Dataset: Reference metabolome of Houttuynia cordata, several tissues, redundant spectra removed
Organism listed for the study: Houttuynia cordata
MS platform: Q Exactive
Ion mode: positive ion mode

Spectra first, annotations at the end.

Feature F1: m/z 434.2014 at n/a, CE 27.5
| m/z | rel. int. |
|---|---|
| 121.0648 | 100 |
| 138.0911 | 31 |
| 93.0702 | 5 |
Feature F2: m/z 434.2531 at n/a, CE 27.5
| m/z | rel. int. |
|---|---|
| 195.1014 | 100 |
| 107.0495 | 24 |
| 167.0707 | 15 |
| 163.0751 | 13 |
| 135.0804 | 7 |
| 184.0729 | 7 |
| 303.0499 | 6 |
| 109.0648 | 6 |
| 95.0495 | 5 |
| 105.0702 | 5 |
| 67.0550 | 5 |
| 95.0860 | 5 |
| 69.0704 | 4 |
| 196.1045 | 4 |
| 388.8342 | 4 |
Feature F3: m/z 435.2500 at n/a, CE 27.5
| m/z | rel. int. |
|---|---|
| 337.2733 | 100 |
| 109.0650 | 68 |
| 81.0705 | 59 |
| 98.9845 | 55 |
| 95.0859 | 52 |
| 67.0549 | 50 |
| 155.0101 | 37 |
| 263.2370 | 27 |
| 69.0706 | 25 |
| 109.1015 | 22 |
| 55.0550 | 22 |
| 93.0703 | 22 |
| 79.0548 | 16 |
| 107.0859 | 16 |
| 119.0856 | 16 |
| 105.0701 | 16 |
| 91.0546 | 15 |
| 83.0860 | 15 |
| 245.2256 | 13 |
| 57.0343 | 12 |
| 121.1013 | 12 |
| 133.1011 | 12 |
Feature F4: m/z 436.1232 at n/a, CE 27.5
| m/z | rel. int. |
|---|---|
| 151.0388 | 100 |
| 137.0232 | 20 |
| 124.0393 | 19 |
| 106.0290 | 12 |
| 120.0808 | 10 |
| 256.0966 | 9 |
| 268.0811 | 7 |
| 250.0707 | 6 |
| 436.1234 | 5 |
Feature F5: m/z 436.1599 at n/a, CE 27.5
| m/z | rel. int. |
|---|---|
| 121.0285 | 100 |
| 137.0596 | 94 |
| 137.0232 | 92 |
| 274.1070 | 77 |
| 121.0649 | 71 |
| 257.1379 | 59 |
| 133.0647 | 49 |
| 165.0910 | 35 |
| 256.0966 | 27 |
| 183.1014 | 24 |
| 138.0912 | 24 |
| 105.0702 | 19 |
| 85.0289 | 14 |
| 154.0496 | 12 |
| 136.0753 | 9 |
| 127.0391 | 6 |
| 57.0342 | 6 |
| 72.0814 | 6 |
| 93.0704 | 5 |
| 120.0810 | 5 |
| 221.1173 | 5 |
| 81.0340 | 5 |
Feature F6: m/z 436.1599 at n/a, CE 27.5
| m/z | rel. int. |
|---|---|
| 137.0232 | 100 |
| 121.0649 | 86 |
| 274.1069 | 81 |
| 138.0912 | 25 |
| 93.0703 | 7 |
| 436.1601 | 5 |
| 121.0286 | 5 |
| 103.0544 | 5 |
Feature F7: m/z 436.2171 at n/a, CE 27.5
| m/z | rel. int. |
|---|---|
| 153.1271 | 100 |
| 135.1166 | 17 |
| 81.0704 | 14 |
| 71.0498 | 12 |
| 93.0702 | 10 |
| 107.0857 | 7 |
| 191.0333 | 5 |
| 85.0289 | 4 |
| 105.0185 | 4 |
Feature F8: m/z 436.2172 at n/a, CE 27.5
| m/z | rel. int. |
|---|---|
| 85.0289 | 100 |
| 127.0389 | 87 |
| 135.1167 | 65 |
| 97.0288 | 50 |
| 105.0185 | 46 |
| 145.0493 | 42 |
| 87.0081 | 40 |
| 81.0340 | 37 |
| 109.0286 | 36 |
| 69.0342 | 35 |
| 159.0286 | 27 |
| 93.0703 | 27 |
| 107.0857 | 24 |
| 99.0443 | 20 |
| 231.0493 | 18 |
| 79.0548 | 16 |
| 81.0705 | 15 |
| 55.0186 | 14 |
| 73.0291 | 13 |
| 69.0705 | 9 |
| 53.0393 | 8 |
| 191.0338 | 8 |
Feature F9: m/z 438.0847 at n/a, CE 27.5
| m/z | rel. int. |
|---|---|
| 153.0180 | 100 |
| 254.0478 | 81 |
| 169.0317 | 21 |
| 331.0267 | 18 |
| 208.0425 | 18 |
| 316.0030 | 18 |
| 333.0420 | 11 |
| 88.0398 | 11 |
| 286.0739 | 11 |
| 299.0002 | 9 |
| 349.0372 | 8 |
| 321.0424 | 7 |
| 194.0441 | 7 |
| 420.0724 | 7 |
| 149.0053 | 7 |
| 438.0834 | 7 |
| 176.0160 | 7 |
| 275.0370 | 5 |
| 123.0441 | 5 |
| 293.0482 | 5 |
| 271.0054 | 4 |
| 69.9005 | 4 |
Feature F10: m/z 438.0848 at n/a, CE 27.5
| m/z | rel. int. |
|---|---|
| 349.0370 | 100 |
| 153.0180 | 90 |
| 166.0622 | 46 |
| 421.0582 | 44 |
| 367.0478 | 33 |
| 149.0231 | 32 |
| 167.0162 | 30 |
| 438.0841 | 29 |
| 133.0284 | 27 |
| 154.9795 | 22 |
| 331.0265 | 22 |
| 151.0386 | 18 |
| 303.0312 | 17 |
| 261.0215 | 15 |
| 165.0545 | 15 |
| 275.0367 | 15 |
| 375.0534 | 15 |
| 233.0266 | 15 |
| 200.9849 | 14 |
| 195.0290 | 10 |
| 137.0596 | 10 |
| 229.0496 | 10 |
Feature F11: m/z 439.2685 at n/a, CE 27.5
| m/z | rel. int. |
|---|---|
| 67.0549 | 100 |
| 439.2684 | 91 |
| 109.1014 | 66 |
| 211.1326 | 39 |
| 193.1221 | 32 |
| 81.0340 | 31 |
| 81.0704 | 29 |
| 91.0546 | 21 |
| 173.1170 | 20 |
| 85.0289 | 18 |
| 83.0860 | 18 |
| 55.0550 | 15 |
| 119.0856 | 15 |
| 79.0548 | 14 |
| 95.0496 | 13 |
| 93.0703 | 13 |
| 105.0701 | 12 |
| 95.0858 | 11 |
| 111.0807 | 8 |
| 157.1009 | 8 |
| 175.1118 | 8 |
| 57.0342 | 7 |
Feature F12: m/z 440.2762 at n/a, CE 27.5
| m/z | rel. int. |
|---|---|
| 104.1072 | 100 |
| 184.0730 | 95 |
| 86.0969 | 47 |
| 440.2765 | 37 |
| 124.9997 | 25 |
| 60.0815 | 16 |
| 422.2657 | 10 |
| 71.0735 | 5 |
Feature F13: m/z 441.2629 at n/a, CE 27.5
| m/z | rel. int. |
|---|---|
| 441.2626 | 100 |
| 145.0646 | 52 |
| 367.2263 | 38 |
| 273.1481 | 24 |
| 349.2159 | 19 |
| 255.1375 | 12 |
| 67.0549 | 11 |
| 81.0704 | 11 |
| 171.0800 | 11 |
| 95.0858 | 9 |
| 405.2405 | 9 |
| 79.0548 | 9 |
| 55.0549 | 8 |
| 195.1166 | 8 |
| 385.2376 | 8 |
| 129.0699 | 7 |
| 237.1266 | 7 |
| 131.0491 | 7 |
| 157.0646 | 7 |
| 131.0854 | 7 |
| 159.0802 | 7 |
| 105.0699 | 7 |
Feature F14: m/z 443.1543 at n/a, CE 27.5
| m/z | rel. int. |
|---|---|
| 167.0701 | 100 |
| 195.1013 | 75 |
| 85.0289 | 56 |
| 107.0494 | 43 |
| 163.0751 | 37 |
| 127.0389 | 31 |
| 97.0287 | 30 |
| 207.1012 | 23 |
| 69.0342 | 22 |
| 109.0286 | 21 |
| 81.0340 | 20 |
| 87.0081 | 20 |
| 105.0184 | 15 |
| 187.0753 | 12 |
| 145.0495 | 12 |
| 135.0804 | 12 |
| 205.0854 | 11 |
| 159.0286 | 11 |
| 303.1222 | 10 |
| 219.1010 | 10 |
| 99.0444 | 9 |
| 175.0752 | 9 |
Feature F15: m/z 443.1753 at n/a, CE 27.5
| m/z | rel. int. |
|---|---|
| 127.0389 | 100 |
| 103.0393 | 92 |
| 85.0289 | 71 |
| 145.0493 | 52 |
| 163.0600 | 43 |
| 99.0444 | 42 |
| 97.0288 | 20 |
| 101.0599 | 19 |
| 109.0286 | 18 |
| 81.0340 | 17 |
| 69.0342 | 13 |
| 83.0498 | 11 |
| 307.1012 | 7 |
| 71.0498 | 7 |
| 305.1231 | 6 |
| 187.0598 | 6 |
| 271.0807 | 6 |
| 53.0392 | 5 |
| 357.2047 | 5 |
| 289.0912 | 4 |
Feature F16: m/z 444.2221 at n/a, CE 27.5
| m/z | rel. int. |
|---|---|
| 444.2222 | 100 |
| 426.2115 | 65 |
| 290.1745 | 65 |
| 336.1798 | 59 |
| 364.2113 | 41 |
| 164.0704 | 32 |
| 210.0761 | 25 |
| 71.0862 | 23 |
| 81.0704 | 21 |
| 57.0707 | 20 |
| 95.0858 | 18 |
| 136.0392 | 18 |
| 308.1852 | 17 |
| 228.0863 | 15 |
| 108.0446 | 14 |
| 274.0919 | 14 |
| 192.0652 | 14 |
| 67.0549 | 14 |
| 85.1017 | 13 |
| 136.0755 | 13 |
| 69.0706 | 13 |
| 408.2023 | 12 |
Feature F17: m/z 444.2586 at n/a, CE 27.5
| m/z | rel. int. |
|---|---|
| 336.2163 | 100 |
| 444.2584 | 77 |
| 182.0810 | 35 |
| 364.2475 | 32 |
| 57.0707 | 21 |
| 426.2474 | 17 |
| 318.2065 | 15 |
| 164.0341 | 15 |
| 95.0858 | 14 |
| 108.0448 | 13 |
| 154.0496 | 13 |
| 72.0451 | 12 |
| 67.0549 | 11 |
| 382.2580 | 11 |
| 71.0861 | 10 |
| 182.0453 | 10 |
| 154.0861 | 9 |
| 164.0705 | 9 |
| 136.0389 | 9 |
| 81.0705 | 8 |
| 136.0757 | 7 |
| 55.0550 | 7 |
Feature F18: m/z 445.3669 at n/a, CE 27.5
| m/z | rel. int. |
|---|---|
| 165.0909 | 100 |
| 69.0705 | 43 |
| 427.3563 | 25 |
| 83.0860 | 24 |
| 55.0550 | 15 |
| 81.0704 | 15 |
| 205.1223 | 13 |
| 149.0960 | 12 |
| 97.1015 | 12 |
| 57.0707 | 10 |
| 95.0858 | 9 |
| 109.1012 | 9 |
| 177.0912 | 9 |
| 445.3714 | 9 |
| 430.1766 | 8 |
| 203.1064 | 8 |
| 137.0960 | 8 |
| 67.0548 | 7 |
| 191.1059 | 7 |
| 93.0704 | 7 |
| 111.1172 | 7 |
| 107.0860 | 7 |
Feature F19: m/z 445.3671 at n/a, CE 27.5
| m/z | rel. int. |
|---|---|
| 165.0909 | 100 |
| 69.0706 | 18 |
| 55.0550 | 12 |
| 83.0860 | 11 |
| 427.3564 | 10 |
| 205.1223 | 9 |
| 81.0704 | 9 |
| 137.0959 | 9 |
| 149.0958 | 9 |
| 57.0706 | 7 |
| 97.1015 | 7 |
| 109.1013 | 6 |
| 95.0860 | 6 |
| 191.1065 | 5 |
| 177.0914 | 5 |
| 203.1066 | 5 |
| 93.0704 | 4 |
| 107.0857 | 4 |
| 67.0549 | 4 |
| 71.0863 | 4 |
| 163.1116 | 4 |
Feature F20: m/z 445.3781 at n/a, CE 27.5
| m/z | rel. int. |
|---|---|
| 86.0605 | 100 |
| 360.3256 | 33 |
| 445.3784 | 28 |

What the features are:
F1 (434.2014): Level 4: C19H32NO10+.
F2 (434.2531): Fragment formulas: 195.1014 C11H15O3+, 167.0707 C9H11O3+, 163.0751 C10H11O2+, 135.0804 C9H11O+, 109.0648 C7H9O+, 107.0495 C7H7O+. Composition C24H36NO6+; not identified further. Estimated probability 0.99.
F3 (435.2500): Ion C21H40O7P+, likely [M+H]+ of C21H39O7P; structure open.
F4 (436.1232): Composition C20H22NO10+; not identified further.
F5 (436.1599): Peaks explained: 137.0596 C8H9O2+, 137.0232 C7H5O3+, 121.0285 C7H5O2+. Composition C21H26NO9+; not identified further. Estimated probability 0.91.
F6 (436.1599): Composition C21H26NO9+; not identified further. Class: Organooxygen compounds.
F7 (436.2171): Ion C19H34NO10+, likely [M+NH4]+ of C19H30O10; structure open. Estimated probability 1.00.
F8 (436.2172): Fragments: 135.1167 C10H15+, 127.0389 C6H7O3+, 85.0289 C4H5O2+. Ion C19H34NO10+, likely [M+NH4]+ of C19H30O10; structure open. Class: Prenol lipids. Estimated probability 0.99.
Ranked candidates for C19H30O10 [M+NH4]+: CC(C)C1=CC(OC2OC(COC(=O)CC(=O)O)C(O)C(O)C2O)C(C)(O)CC1 9%; CC(C)C1=C(OC2OC(COC(=O)CC(=O)O)C(O)C(O)C2O)CC(C)(O)CC1 6%; none of these 85%
F9 (438.0847): Ion C19H20NO9S+, likely [M+H]+ of C19H19NO9S; structure open.
F10 (438.0848): Best ion formula, uncertain: C19H20NO9S+.
F11 (439.2685): Ion C24H39O7+, likely [M+H]+ of C24H38O7; structure open.
F12 (440.2762): Lipid: LPC 12:0 (C20H42NO7P, [M+H]+).
F13 (441.2629): Fragments: 367.2263 C24H31O3+, 145.0646 C10H9O+. Composition C27H37O5+; not identified further. Estimated probability 0.93.
F14 (443.1543): Main product ions: 195.1013 C11H15O3+, 167.0701 C9H11O3+. Ion C20H27O11+, likely [M+H]+ of C20H26O11; structure open. Estimated probability 0.95.
F15 (443.1753): Ion C17H31O13+, likely [M+H]+ of C17H30O13; structure open.
F16 (444.2221): Composition C21H34NO9+; not identified further.
F17 (444.2586): Assigned ions: 364.2475 C21H34NO4+, 336.2163 C19H30NO4+, 182.0810 C9H12NO3+. Best ion formula, uncertain: C22H38NO8+. Estimated probability 0.86.
F18 (445.3669): Fragment formulas: 165.0909 C10H13O2+, 69.0705 C5H9+. Composition C29H49O3+; not identified further. Class: Prenol lipids. Estimated probability 1.00.
F19 (445.3671): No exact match. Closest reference: alpha-TOCHOPHERYL ACETATE, CC(=O)Oc1c(C)c(C)c2c(c1C)CCC(C)(CCCC(C)CCCC(C)CCCC(C)C)O2 ([M+H]+ 473.3989), shifted by -28.0313 (-C2H4). Ion C29H49O3+, neutral C29H48O3. Treat the relationship as a lead only.
F20 (445.3781): Composition C28H49N2O2+; not identified further.
Ranked candidates for C28H48N2O2 [M+H]+: CCCCCCCCNC(=O)C1CCC2C3CCC4N(C)C(=O)CCC4(C)C3CCC12C 26%; CCCCCCCN(C(C)=O)C1CCC2C3CCC4N(C)C(=O)CCC4(C)C3CCC21C 8%; CCCCN(CCCC)C(=O)C1CCC2C3CCC4N(C)C(=O)CCC4(C)C3CCC12C 7%; CCCCCCCCN(C=O)C1CCC2C3CCC4N(C)C(=O)CCC4(C)C3CCC21C 3%; none of these 56%
